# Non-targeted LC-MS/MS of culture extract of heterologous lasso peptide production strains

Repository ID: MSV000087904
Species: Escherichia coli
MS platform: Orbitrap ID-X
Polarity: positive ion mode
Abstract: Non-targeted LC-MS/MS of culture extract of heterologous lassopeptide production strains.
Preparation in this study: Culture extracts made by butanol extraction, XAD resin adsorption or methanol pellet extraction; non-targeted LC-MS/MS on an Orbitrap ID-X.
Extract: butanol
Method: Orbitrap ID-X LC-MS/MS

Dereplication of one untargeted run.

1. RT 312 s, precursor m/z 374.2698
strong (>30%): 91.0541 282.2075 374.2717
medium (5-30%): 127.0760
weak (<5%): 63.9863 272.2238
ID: Composition C23H36NO3+; not identified further. This ion alone may not settle the call. Estimated probability 0.96.
Peak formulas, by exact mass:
m/z 91.0541 C7H7+
m/z 127.0760 C7H11O2+
m/z 374.2717 C23H36NO3+ (precursor)

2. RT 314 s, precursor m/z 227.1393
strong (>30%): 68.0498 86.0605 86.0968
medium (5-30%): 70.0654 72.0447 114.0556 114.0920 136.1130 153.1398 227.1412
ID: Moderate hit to cyclo(L-Leu-L-4-Hyp), CC(C)CC1NC(=O)C2CC(O)CN2C1=O; C11H18N2O3 as [M+H]+. The formula is firmer than the structure.
Peak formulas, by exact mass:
m/z 68.0498 C4H6N+
m/z 70.0654 C4H8N+
m/z 72.0447 C3H6NO+
m/z 86.0605 C4H8NO+
m/z 86.0968 C5H12N+
m/z 114.0556 C5H8NO2+
m/z 114.0920 C6H12NO+
m/z 227.1412 C11H19N2O3+ (precursor)

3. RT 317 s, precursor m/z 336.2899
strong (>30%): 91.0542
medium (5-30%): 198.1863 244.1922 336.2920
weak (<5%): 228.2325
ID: Composition C21H38NO2+; not identified further. Estimated probability 0.99.
Peak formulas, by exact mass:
m/z 91.0542 C7H7+
m/z 228.2325 C14H30NO+
m/z 336.2920 C21H38NO2+ (precursor)

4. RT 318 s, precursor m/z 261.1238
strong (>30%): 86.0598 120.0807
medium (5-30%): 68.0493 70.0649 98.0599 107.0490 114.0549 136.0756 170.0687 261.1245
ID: Ion C14H17N2O3+, likely [M+H]+ of C14H16N2O3; structure open. Estimated probability 0.94.
Peak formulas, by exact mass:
m/z 68.0493 C4H6N+
m/z 70.0649 C4H8N+
m/z 86.0598 C4H8NO+
m/z 98.0599 C5H8NO+
m/z 107.0490 C7H7O+
m/z 114.0549 C5H8NO2+
m/z 120.0807 C8H10N+
m/z 136.0756 C8H10NO+
m/z 261.1245 C14H17N2O3+ (precursor)
Chance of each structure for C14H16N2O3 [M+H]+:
cyclo(Phe-4-Hyp), O=C1C(Cc2ccccc2)N=C(O)C2CC(O)CN12, p=30%
cyclo(tyrosyl-prolyl), O=C1NC(Cc2ccc(O)cc2)C(=O)N2CCCC12, p=27%
cyclo(-L-Phe-D-6-Hyp), O=C1C(Cc2ccccc2)N=C(O)C2(O)CCCN12, p=9%
O=C1NC(Cc2ccccc2)C(=O)N2CCC(O)C12, p=3%
none of these, p=31%

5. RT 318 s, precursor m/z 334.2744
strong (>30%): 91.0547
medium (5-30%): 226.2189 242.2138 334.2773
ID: Ion C21H36NO2+, likely [M]+ of C21H36NO2; structure open. Estimated probability 0.93.
Peak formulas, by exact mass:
m/z 91.0547 C7H7+
m/z 334.2773 C21H36NO2+ (precursor)
Chance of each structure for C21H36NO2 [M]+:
C[N+](C)(CCCCCCCCCCCC(=O)O)Cc1ccccc1 (in silico), p=23%
none of these, p=77%

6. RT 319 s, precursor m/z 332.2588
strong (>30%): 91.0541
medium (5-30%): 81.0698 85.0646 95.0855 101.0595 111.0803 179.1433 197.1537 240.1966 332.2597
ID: Composition C21H34NO2+; not identified further. Estimated probability 0.99.
Peak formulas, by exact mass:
m/z 81.0698 C6H9+
m/z 85.0646 C5H9O+
m/z 91.0541 C7H7+
m/z 95.0855 C7H11+
m/z 101.0595 C5H9O2+
m/z 111.0803 C7H11O+
m/z 179.1433 C12H19O+
m/z 197.1537 C12H21O2+
m/z 332.2597 C21H34NO2+ (precursor)

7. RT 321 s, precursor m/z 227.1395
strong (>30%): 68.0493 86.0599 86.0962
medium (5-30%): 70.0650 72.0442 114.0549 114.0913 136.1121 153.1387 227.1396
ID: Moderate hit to cyclo(L-Leu-L-4-Hyp), CC(C)CC1NC(=O)C2CC(O)CN2C1=O; C11H18N2O3 as [M+H]+. The formula is firmer than the structure.
Peak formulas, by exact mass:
m/z 68.0493 C4H6N+
m/z 70.0650 C4H8N+
m/z 72.0442 C3H6NO+
m/z 86.0599 C4H8NO+
m/z 86.0962 C5H12N+
m/z 114.0549 C5H8NO2+
m/z 114.0913 C6H12NO+
m/z 136.1121 C9H14N+
m/z 153.1387 C9H17N2+
m/z 227.1396 C11H19N2O3+ (precursor)

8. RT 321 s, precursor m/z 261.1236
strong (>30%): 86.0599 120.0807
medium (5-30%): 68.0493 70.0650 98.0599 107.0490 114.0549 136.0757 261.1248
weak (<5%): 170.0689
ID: Ion C14H17N2O3+, likely [M+H]+ of C14H16N2O3; structure open. Likely class: Carboxylic acids and derivatives. Estimated probability 0.94.
Peak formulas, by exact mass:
m/z 68.0493 C4H6N+
m/z 70.0650 C4H8N+
m/z 86.0599 C4H8NO+
m/z 98.0599 C5H8NO+
m/z 107.0490 C7H7O+
m/z 114.0549 C5H8NO2+
m/z 120.0807 C8H10N+
m/z 136.0757 C8H10NO+
m/z 261.1248 C14H17N2O3+ (precursor)
Chance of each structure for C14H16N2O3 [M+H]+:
cyclo(Phe-4-Hyp), O=C1C(Cc2ccccc2)N=C(O)C2CC(O)CN12, p=30%
cyclo(tyrosyl-prolyl), O=C1NC(Cc2ccc(O)cc2)C(=O)N2CCCC12, p=27%
cyclo(-L-Phe-D-6-Hyp), O=C1C(Cc2ccccc2)N=C(O)C2(O)CCCN12, p=9%
O=C1NC(Cc2ccccc2)C(=O)N2CCC(O)C12, p=3%
none of these, p=31%

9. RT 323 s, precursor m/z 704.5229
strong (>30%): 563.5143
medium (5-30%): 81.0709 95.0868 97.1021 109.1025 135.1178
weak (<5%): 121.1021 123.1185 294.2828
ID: Composition C38H75NO8P+; not identified further. Estimated probability 0.91.
Peak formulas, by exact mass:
m/z 563.5143 C33H72O4P+

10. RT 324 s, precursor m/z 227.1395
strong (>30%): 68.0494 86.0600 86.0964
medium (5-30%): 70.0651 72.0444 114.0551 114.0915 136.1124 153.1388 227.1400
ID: C11H18N2O3, [M+H]+: cyclo(L-Leu-L-4-Hyp) or an isomer (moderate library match). CC(C)CC1NC(=O)C2CC(O)CN2C1=O.
Peak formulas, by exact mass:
m/z 68.0494 C4H6N+
m/z 70.0651 C4H8N+
m/z 72.0444 C3H6NO+
m/z 86.0600 C4H8NO+
m/z 86.0964 C5H12N+
m/z 114.0551 C5H8NO2+
m/z 114.0915 C6H12NO+
m/z 136.1124 C9H14N+
m/z 153.1388 C9H17N2+
m/z 227.1400 C11H19N2O3+ (precursor)

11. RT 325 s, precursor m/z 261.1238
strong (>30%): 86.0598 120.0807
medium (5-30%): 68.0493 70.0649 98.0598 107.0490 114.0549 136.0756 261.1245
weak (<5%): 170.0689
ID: Ion C14H17N2O3+, likely [M+H]+ of C14H16N2O3; structure open. Estimated probability 0.94.
Peak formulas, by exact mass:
m/z 68.0493 C4H6N+
m/z 70.0649 C4H8N+
m/z 86.0598 C4H8NO+
m/z 98.0598 C5H8NO+
m/z 107.0490 C7H7O+
m/z 114.0549 C5H8NO2+
m/z 120.0807 C8H10N+
m/z 136.0756 C8H10NO+
m/z 261.1245 C14H17N2O3+ (precursor)
Chance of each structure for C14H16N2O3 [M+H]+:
cyclo(Phe-4-Hyp), O=C1C(Cc2ccccc2)N=C(O)C2CC(O)CN12, p=30%
cyclo(tyrosyl-prolyl), O=C1NC(Cc2ccc(O)cc2)C(=O)N2CCCC12, p=27%
cyclo(-L-Phe-D-6-Hyp), O=C1C(Cc2ccccc2)N=C(O)C2(O)CCCN12, p=9%
O=C1NC(Cc2ccccc2)C(=O)N2CCC(O)C12, p=3%
none of these, p=31%

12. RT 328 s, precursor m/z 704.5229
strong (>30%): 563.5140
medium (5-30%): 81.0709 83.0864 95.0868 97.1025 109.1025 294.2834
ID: Composition C38H75NO8P+; not identified further. Estimated probability 0.91.
Peak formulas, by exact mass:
m/z 83.0864 C6H11+
m/z 563.5140 C33H72O4P+
